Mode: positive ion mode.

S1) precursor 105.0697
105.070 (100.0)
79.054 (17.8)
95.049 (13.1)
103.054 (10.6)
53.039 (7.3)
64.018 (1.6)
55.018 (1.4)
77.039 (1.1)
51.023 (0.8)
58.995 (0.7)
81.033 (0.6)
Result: Ion formula C8H9+; adduct and structure open. Estimated probability 1.00. RT 12.7 min.
Peak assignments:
  51.023 C4H3+ (C4H6 lost)
  53.039 C4H5+ (C4H4 lost)
  77.039 C6H5+ (C2H4 lost)
  79.054 C6H7+ (C2H2 lost)
  105.070 precursor

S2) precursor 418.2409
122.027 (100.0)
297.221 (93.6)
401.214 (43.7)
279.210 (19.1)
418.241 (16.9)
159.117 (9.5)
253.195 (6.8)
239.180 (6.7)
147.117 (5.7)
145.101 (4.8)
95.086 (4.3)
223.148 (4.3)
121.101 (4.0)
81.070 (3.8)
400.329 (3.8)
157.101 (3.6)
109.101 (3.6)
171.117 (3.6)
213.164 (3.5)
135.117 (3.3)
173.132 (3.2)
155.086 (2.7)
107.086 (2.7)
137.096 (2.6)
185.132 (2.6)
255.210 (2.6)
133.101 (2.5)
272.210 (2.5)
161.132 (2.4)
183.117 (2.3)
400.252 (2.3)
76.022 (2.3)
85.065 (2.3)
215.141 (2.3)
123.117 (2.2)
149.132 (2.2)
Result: Ion formula C24H36NO3S+; adduct and structure open. Estimated probability 0.95. RT 12.7 min.
Peak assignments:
  95.086 C7H11+
  121.101 C9H13+
  122.027 C3H8NO2S+
  145.101 C11H13+
  147.117 C11H15+
  159.117 C12H15+
  223.148 C17H19+
  239.180 C18H23+
  253.195 C19H25+
  297.221 C21H29O+
  401.214 C24H33O3S+ (NH3 lost)
  418.241 precursor

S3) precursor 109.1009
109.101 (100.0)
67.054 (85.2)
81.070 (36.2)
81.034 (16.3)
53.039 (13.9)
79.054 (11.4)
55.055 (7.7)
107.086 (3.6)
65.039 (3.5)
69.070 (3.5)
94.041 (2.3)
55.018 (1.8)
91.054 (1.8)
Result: Ion formula C8H13+; adduct and structure open. Estimated probability 1.00. RT 12.7 min.
Peak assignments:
  53.039 C4H5+ (C4H8 lost)
  55.055 C4H7+ (C4H6 lost)
  65.039 C5H5+ (C3H8 lost)
  67.054 C5H7+ (C3H6 lost)
  69.070 C5H9+ (C3H4 lost)
  79.054 C6H7+ (C2H6 lost)
  81.070 C6H9+ (C2H4 lost)
  109.101 precursor

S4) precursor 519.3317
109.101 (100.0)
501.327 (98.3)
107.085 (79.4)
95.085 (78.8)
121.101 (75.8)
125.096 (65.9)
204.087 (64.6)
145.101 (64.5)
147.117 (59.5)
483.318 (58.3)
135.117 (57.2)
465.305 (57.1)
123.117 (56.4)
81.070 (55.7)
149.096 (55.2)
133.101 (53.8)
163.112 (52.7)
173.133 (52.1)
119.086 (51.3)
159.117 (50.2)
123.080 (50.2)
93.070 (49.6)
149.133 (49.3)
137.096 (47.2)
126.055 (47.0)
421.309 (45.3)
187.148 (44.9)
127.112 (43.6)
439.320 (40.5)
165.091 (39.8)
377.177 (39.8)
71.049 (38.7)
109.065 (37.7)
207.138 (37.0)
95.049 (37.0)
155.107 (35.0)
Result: Ion formula C30H47O7+; adduct and structure open. Estimated probability 0.95. RT 12.8 min.
Peak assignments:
  71.049 C4H7O+
  81.070 C6H9+
  93.070 C7H9+
  95.049 C6H7O+
  95.085 C7H11+
  107.085 C8H11+
  109.065 C7H9O+
  109.101 C8H13+
  119.086 C9H11+
  121.101 C9H13+
  123.080 C8H11O+
  123.117 C9H15+
  125.096 C8H13O+
  127.112 C8H15O+
  133.101 C10H13+
  135.117 C10H15+
  137.096 C9H13O+
  145.101 C11H13+
  147.117 C11H15+
  149.096 C10H13O+
  149.133 C11H17+
  155.107 C9H15O2+
  159.117 C12H15+
  163.112 C11H15O+
  165.091 C10H13O2+
  173.133 C13H17+
  187.148 C14H19+
  207.138 C13H19O2+
  421.309 C29H41O2+ (CH6O5 lost)
  439.320 C29H43O3+ (CH4O4 lost)

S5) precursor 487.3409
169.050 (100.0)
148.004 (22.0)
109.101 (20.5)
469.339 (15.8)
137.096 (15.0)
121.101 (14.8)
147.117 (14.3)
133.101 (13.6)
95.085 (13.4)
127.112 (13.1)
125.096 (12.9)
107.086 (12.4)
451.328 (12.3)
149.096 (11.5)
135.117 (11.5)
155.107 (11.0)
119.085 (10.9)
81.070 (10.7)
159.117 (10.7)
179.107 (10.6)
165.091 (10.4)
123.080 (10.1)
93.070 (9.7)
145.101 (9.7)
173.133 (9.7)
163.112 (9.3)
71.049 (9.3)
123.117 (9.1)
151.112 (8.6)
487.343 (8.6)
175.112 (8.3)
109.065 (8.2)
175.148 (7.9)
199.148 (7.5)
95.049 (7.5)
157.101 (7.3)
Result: Ion formula C30H47O5+; adduct and structure open. Estimated probability 1.00. RT 12.7 min.
Peak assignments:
  71.049 C4H7O+
  81.070 C6H9+
  93.070 C7H9+
  95.049 C6H7O+
  95.085 C7H11+
  107.086 C8H11+
  109.065 C7H9O+
  109.101 C8H13+
  119.085 C9H11+
  121.101 C9H13+
  123.080 C8H11O+
  123.117 C9H15+
  125.096 C8H13O+
  127.112 C8H15O+
  133.101 C10H13+
  135.117 C10H15+
  137.096 C9H13O+
  145.101 C11H13+
  147.117 C11H15+
  149.096 C10H13O+
  151.112 C10H15O+
  155.107 C9H15O2+
  157.101 C12H13+
  159.117 C12H15+
  163.112 C11H15O+
  165.091 C10H13O2+
  169.050 C8H9O4+
  173.133 C13H17+
  175.112 C12H15O+
  175.148 C13H19+
  179.107 C11H15O2+
  199.148 C15H19+
  487.343 precursor

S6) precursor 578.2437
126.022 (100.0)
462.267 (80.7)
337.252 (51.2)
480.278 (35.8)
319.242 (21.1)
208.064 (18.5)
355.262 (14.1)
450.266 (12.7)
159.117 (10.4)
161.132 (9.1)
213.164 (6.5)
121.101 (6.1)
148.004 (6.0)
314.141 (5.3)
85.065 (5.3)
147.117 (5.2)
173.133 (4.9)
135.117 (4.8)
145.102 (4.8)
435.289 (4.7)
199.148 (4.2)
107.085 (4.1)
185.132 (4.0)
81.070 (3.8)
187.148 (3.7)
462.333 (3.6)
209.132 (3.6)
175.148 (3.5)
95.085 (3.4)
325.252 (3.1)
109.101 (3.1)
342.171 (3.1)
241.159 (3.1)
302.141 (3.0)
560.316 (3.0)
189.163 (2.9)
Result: Ion formula C26H44NO9S2+; adduct and structure open. Class: Steroids and steroid derivatives. Estimated probability 1.00. RT 12.8 min.
Peak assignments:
  85.065 C5H9O+
  107.085 C8H11+
  121.101 C9H13+
  126.022 C2H8NO3S+
  135.117 C10H15+
  145.102 C11H13+
  147.117 C11H15+
  159.117 C12H15+
  161.132 C12H17+
  173.133 C13H17+
  199.148 C15H19+
  208.064 C7H14NO4S+
  213.164 C16H21+
  314.141 C15H24NO4S+
  319.242 C24H31+
  337.252 C24H33O+
  355.262 C24H35O2+
  450.266 C25H40NO4S+
  480.278 C26H42NO5S+ (H2O4S lost)

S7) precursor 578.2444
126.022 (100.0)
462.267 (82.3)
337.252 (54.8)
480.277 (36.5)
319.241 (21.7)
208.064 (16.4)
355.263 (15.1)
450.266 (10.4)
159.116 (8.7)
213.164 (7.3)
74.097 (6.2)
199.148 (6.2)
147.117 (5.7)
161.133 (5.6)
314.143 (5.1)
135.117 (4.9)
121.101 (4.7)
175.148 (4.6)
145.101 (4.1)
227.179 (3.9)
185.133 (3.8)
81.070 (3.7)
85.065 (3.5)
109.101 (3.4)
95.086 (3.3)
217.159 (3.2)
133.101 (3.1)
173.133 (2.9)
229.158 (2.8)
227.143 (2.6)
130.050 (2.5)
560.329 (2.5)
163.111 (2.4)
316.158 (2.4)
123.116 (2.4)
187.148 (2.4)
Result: Ion formula C26H44NO9S2+; adduct and structure open. Estimated probability 1.00. RT 12.7 min.
Peak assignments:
  74.097 C4H12N+
  121.101 C9H13+
  126.022 C2H8NO3S+
  135.117 C10H15+
  145.101 C11H13+
  147.117 C11H15+
  159.116 C12H15+
  161.133 C12H17+
  175.148 C13H19+
  199.148 C15H19+
  208.064 C7H14NO4S+
  213.164 C16H21+
  314.143 C15H24NO4S+
  319.241 C24H31+
  337.252 C24H33O+
  355.263 C24H35O2+
  450.266 C25H40NO4S+
  480.277 C26H42NO5S+ (H2O4S lost)

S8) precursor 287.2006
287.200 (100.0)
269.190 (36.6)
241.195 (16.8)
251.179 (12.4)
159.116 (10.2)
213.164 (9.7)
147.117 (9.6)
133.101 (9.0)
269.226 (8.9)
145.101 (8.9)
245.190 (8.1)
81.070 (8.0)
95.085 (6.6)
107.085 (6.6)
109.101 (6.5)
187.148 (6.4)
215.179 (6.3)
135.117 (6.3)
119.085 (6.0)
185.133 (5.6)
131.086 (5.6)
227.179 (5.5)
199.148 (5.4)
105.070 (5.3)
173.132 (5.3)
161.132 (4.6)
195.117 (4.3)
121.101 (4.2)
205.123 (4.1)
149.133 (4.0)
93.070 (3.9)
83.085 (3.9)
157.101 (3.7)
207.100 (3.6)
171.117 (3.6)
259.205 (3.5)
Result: Ion formula C19H27O2+; adduct and structure open. Estimated probability 1.00. RT 12.7 min.
Peak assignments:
  81.070 C6H9+
  83.085 C6H11+
  93.070 C7H9+
  95.085 C7H11+
  105.070 C8H9+
  107.085 C8H11+
  109.101 C8H13+
  119.085 C9H11+
  121.101 C9H13+
  131.086 C10H11+
  133.101 C10H13+
  135.117 C10H15+
  145.101 C11H13+
  147.117 C11H15+
  149.133 C11H17+
  157.101 C12H13+
  159.116 C12H15+
  161.132 C12H17+
  171.117 C13H15+
  173.132 C13H17+
  185.133 C14H17+
  187.148 C14H19+
  199.148 C15H19+ (C4H8O2 lost)
  205.123 C13H17O2+ (C6H10 lost)
  213.164 C16H21+ (C3H6O2 lost)
  215.179 C16H23+ (C3H4O2 lost)
  227.179 C17H23+ (C2H4O2 lost)
  241.195 C18H25+ (CH2O2 lost)
  245.190 C17H25O+ (C2H2O lost)
  251.179 C19H23+ (2 H2O lost)
  259.205 C18H27O+ (CO lost)
  269.190 C19H25O+ (H2O lost)
  287.200 precursor

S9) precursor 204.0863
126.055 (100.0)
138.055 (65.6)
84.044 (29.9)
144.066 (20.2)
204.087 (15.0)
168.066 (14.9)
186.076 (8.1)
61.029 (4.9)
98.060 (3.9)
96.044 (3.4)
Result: Ion formula C8H14NO5+; adduct and structure open. May be an in-source fragment. Estimated probability 1.00. RT 12.7 min.
Peak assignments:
  61.029 C2H5O2+
  84.044 C4H6NO+
  126.055 C6H8NO2+ (C2H6O3 lost)
  138.055 C7H8NO2+ (CH6O3 lost)
  144.066 C6H10NO3+ (C2H4O2 lost)
  168.066 C8H10NO3+ (2 H2O lost)
  186.076 C8H12NO4+ (H2O lost)
  204.087 precursor

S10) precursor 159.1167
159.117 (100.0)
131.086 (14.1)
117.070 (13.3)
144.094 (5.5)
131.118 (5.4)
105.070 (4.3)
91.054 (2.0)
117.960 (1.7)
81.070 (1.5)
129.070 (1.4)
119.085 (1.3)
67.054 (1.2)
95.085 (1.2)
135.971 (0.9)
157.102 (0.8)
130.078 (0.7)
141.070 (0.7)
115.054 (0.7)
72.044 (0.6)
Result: Ion formula C12H15+; adduct and structure open. Estimated probability 1.00. RT 12.8 min.
Peak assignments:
  67.054 C5H7+ (C7H8 lost)
  81.070 C6H9+ (C6H6 lost)
  91.054 C7H7+ (C5H8 lost)
  95.085 C7H11+ (C5H4 lost)
  105.070 C8H9+ (C4H6 lost)
  115.054 C9H7+ (C3H8 lost)
  117.070 C9H9+ (C3H6 lost)
  119.085 C9H11+ (C3H4 lost)
  129.070 C10H9+ (C2H6 lost)
  131.086 C10H11+ (C2H4 lost)
  144.094 C11H12+•
  159.117 precursor

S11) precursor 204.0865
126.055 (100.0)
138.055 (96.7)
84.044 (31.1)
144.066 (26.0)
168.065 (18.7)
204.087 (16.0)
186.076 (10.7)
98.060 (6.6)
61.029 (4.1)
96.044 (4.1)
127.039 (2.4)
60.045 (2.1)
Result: Ion formula C8H14NO5+; adduct and structure open. Estimated probability 1.00. RT 12.8 min.
Peak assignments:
  61.029 C2H5O2+
  84.044 C4H6NO+
  96.044 C5H6NO+
  98.060 C5H8NO+
  126.055 C6H8NO2+ (C2H6O3 lost)
  138.055 C7H8NO2+ (CH6O3 lost)
  144.066 C6H10NO3+ (C2H4O2 lost)
  168.065 C8H10NO3+ (2 H2O lost)
  186.076 C8H12NO4+ (H2O lost)
  204.087 precursor

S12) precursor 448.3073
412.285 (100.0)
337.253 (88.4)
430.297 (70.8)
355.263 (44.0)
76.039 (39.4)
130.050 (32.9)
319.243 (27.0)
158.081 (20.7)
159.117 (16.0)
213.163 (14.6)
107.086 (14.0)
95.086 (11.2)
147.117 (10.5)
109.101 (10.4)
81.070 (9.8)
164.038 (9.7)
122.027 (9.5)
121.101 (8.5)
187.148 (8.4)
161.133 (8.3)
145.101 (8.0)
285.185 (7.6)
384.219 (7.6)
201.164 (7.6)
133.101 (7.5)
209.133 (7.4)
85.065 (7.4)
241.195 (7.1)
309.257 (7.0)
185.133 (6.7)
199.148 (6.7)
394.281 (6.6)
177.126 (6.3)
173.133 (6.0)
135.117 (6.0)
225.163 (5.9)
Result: Ion formula C26H42NO5+; adduct and structure open. Class: Steroids and steroid derivatives. Estimated probability 1.00. RT 12.7 min.
Peak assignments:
  76.039 C2H6NO2+
  81.070 C6H9+
  85.065 C5H9O+
  95.086 C7H11+
  107.086 C8H11+
  109.101 C8H13+
  121.101 C9H13+
  130.050 C5H8NO3+
  133.101 C10H13+
  135.117 C10H15+
  145.101 C11H13+
  147.117 C11H15+
  158.081 C7H12NO3+
  159.117 C12H15+
  161.133 C12H17+
  173.133 C13H17+
  185.133 C14H17+
  187.148 C14H19+
  199.148 C15H19+
  201.164 C15H21+
  209.133 C16H17+
  213.163 C16H21+
  225.163 C17H21+
  241.195 C18H25+
  285.185 C19H25O2+
  309.257 C23H33+
  319.243 C24H31+
  337.253 C24H33O+
  355.263 C24H35O2+ (C2H7NO3 lost)
  412.285 C26H38NO3+ (2 H2O lost)
  430.297 C26H40NO4+ (H2O lost)

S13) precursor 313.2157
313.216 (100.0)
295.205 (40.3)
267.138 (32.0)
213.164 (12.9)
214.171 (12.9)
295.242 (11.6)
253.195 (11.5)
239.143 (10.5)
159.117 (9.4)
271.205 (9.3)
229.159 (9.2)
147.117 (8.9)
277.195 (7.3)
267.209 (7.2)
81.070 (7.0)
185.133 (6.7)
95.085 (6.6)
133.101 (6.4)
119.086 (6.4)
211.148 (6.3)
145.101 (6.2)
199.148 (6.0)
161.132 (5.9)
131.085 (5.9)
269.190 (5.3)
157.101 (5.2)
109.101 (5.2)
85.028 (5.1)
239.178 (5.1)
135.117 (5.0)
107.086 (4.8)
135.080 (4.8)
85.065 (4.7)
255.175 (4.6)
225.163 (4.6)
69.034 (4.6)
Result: Ion formula C21H29O2+; adduct and structure open. Estimated probability 1.00. RT 12.7 min.
Peak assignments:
  69.034 C4H5O+
  81.070 C6H9+
  85.028 C4H5O2+
  85.065 C5H9O+
  95.085 C7H11+
  107.086 C8H11+
  109.101 C8H13+
  119.086 C9H11+
  131.085 C10H11+
  133.101 C10H13+
  135.080 C9H11O+
  135.117 C10H15+
  145.101 C11H13+
  147.117 C11H15+
  157.101 C12H13+
  159.117 C12H15+
  161.132 C12H17+
  185.133 C14H17+
  199.148 C15H19+
  211.148 C16H19+
  213.164 C16H21+
  214.171 C16H22+•
  225.163 C17H21+ (C4H8O2 lost)
  229.159 C16H21O+ (C5H8O lost)
  239.143 C17H19O+ (C4H10O lost)
  253.195 C19H25+ (C2H4O2 lost)
  255.175 C18H23O+ (C3H6O lost)
  269.190 C19H25O+ (C2H4O lost)
  271.205 C19H27O+ (C2H2O lost)
  277.195 C21H25+ (2 H2O lost)
  295.205 C21H27O+ (H2O lost)
  313.216 precursor
Structure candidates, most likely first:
  6beta-hydroxyprogesterone, CC(=O)C1CCC2C3CC(O)C4=CC(=O)CCC4(C)C3CCC12C as [M+H-H2O]+ (30%)
  dydrogesterone, CC(=O)C1CCC2C3C=CC4=CC(=O)CCC4(C)C3CCC12C as [M+H]+ (12%)
  CC(=O)C1C(=O)CC2C3CC=C4CC(O)CCC4(C)C3CCC12C as [M+H-H2O]+ (11%)
  CC(=O)C12OC1CC1C3CCC4CC(=O)CCC4(C)C3CCC12C as [M+H-H2O]+ (8%)
  other (39%)

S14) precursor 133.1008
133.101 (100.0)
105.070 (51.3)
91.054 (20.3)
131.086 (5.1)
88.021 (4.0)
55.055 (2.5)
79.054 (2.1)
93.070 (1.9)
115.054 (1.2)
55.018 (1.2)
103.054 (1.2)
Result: Ion formula C10H13+; adduct and structure open. Estimated probability 1.00. RT 12.7 min.
Peak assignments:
  55.055 C4H7+ (C6H6 lost)
  79.054 C6H7+ (C4H6 lost)
  91.054 C7H7+ (C3H6 lost)
  105.070 C8H9+ (C2H4 lost)
  133.101 precursor

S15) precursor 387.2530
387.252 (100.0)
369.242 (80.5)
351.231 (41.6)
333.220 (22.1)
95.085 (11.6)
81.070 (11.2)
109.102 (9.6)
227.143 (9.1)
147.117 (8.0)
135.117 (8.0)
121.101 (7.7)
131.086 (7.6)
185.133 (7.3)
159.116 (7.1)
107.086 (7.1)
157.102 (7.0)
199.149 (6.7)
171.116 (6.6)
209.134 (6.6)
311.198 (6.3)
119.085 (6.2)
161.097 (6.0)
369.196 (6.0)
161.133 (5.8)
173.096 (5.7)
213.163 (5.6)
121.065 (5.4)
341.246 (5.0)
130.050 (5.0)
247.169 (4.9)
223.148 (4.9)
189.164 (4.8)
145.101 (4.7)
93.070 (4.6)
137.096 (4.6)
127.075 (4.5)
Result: Ion formula C24H35O4+; adduct and structure open. Class: Steroids and steroid derivatives. Estimated probability 1.00. RT 12.8 min.
Peak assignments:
  81.070 C6H9+
  93.070 C7H9+
  95.085 C7H11+
  107.086 C8H11+
  109.102 C8H13+
  119.085 C9H11+
  121.065 C8H9O+
  121.101 C9H13+
  127.075 C7H11O2+
  131.086 C10H11+
  135.117 C10H15+
  137.096 C9H13O+
  145.101 C11H13+
  147.117 C11H15+
  157.102 C12H13+
  159.116 C12H15+
  161.097 C11H13O+
  161.133 C12H17+
  171.116 C13H15+
  173.096 C12H13O+
  185.133 C14H17+
  189.164 C14H21+
  199.149 C15H19+
  213.163 C16H21+
  223.148 C17H19+
  227.143 C16H19O+
  247.169 C16H23O2+
  351.231 C24H31O2+ (2 H2O lost)
  369.242 C24H33O3+ (H2O lost)
  387.252 precursor

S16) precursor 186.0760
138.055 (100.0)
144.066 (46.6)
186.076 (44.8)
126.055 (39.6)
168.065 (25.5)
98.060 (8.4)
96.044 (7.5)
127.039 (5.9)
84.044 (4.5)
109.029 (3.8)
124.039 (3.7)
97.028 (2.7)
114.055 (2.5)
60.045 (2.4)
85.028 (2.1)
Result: Ion formula C8H12NO4+; adduct and structure open. Class: Organooxygen compounds. May be an in-source fragment. Estimated probability 1.00. RT 12.7 min.
Peak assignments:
  84.044 C4H6NO+
  96.044 C5H6NO+ (C3H6O3 lost)
  98.060 C5H8NO+ (C3H4O3 lost)
  126.055 C6H8NO2+ (C2H4O2 lost)
  127.039 C6H7O3+ (C2H5NO lost)
  138.055 C7H8NO2+ (CH4O2 lost)
  144.066 C6H10NO3+ (C2H2O lost)
  168.065 C8H10NO3+ (H2O lost)
  186.076 precursor

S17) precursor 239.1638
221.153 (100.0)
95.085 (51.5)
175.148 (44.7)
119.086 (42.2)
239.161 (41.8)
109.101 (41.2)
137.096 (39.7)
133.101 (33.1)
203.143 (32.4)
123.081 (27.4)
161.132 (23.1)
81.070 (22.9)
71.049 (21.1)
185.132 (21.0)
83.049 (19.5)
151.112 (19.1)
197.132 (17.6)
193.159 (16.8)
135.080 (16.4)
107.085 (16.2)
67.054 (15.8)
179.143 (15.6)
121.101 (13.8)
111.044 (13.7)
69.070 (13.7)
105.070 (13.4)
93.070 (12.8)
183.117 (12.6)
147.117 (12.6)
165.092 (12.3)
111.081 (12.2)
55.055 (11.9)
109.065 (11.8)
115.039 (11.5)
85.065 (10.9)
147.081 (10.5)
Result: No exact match. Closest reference: 5-hydroxyculmorin, CC1(C)C(O)CCC2(C)C3C(O)CC2(C)C(O)C31 ([M+H-H2O]+ 237.1849), shifted by +1.9793 (+O -CH2). Ion formula C14H23O3+. The link is tentative. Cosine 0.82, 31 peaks. RT 12.6 min.
Peak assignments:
  67.054 C5H7+
  69.070 C5H9+
  71.049 C4H7O+
  81.070 C6H9+
  83.049 C5H7O+
  85.065 C5H9O+
  93.070 C7H9+
  95.085 C7H11+
  105.070 C8H9+
  107.085 C8H11+
  109.065 C7H9O+
  109.101 C8H13+
  111.044 C6H7O2+
  111.081 C7H11O+
  119.086 C9H11+
  121.101 C9H13+
  123.081 C8H11O+
  133.101 C10H13+
  135.080 C9H11O+
  137.096 C9H13O+
  147.117 C11H15+ (C3H8O3 lost)
  151.112 C10H15O+ (C4H8O2 lost)
  161.132 C12H17+ (C2H6O3 lost)
  165.092 C10H13O2+ (C4H10O lost)
  175.148 C13H19+ (CH2O2 + H2O lost)
  179.143 C12H19O+ (C2H4O2 lost)
  193.159 C13H21O+ (CH2O2 lost)
  203.143 C14H19O+ (2 H2O lost)
  221.153 C14H21O2+ (H2O lost)

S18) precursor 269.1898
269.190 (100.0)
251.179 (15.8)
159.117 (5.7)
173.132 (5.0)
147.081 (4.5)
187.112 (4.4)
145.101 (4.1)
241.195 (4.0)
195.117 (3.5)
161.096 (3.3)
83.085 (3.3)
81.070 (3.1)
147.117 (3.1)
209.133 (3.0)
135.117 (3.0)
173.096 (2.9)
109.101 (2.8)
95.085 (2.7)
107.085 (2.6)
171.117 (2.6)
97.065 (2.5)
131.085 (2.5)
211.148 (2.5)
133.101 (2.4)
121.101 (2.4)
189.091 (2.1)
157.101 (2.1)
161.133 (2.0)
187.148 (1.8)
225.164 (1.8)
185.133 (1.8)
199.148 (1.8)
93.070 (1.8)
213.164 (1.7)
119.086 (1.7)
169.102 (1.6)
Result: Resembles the [M+H-H2O]+ spectrum of Dehydroepiandrosterone (CC12CCC3C(CC=C4CC(O)CCC43C)C1CCC2=O, m/z 271.2056); the precursor differs by -H2. Ion formula C19H25O+. The scaffold is a hypothesis. RT 12.7 min.
Peak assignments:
  81.070 C6H9+
  83.085 C6H11+
  93.070 C7H9+
  95.085 C7H11+
  97.065 C6H9O+
  107.085 C8H11+
  109.101 C8H13+
  119.086 C9H11+
  121.101 C9H13+
  131.085 C10H11+
  133.101 C10H13+
  135.117 C10H15+
  145.101 C11H13+
  147.081 C10H11O+
  147.117 C11H15+
  157.101 C12H13+
  159.117 C12H15+
  161.096 C11H13O+
  161.133 C12H17+
  169.102 C13H13+
  171.117 C13H15+ (C6H10O lost)
  173.096 C12H13O+ (C7H12 lost)
  173.132 C13H17+ (C6H8O lost)
  185.133 C14H17+ (C5H8O lost)
  187.112 C13H15O+ (C6H10 lost)
  187.148 C14H19+ (C5H6O lost)
  195.117 C15H15+ (C4H10O lost)
  199.148 C15H19+ (C4H6O lost)
  209.133 C16H17+ (C3H8O lost)
  211.148 C16H19+ (C3H6O lost)
  213.164 C16H21+ (C3H4O lost)
  225.164 C17H21+ (C2H4O lost)
  241.195 C18H25+ (CO lost)
  251.179 C19H23+ (H2O lost)
  269.190 precursor

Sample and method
Species: Homo sapiens
Material: meconium
Method: LC-MS/MS positive, data-dependent MS2 setting IE1
Title: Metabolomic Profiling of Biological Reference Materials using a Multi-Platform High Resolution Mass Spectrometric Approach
Keywords: Metabolomics, Biofluid
